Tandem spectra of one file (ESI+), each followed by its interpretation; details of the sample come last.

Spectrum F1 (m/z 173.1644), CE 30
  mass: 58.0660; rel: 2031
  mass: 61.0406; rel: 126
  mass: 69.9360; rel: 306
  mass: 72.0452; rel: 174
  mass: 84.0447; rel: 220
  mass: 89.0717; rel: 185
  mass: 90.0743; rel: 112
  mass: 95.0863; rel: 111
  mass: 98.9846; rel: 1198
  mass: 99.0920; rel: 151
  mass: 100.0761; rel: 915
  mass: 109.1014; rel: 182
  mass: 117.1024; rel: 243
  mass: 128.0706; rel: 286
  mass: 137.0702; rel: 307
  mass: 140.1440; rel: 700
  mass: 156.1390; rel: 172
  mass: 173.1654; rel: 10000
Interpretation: Likely formula C9H20N2O ([M+H]+, ion C9H21N2O+). Estimated probability 0.92. Observed at 1.3 min.
Fragment ions: 58.0660 C3H8N+; 72.0452 C3H6NO+; 84.0447 C4H6NO+; 89.0717 C3H9N2O+; 95.0863 C7H11+; 99.0920 C5H11N2+; 100.0761 C5H10NO+; 109.1014 C8H13+; 117.1024 C5H13N2O+; 156.1390 C9H18NO+; 173.1654 C9H21N2O+ precursor

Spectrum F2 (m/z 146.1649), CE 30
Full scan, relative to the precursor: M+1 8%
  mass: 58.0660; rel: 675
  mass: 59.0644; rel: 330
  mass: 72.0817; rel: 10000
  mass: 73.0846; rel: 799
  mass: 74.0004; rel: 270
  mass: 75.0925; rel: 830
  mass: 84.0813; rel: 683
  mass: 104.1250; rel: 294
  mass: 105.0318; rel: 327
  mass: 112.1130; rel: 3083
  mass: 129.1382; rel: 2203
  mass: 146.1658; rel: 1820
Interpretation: Composition C7H20N3+; not identified further. Class: Organonitrogen compounds. Estimated probability 1.00. Observed at 1.1 min.
Fragment ions: 58.0660 C3H8N+; 72.0817 C4H10N+; 75.0925 C3H11N2+; 129.1382 C7H17N2+; 146.1658 C7H20N3+ precursor

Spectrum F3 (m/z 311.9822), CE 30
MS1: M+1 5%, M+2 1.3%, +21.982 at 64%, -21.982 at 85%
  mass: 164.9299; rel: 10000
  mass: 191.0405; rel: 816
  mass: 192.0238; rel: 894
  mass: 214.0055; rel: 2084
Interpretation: Not annotated. Observed at 1.2 min.

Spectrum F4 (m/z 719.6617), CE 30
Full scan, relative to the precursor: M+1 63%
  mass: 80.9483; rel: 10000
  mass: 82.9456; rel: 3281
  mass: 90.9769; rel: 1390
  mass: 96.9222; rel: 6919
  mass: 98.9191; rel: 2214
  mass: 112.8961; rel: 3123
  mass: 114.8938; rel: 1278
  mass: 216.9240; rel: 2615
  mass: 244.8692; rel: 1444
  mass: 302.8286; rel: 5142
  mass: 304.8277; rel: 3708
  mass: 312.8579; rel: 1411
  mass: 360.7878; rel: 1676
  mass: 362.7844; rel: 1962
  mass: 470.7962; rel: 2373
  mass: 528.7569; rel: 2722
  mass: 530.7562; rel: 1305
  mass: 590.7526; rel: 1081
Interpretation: No confident match or formula. Observed at 1.1 min.

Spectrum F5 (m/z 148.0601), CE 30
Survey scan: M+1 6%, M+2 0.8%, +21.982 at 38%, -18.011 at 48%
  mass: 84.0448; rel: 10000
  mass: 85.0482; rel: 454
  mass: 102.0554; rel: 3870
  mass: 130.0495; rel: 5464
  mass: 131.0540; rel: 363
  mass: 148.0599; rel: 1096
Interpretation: Neutral formula C5H9NO4 ([M+H]+); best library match glutamic acid, SMILES NC(CCC(=O)O)C(=O)O. Compound class: Organic acids and derivatives / Carboxylic acids and derivatives. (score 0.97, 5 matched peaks). Observed at 1.2 min.
Fragment ions: 84.0448 C4H6NO+; 102.0554 C4H8NO2+; 130.0495 C5H8NO3+; 148.0599 C5H10NO4+ precursor

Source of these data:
Sample origin: Homo sapiens
MS platform: Agilent 6545 QTOF
Run details: strain: MDA-MB-231; genotype: control (empty vector); extract: 80% methanol; material: breast cancer cells; chromatography: Reversed phase; Agilent InfityLab Poroshell 120 SB-C18 (100 x 2.1mm, 2.7um)
Data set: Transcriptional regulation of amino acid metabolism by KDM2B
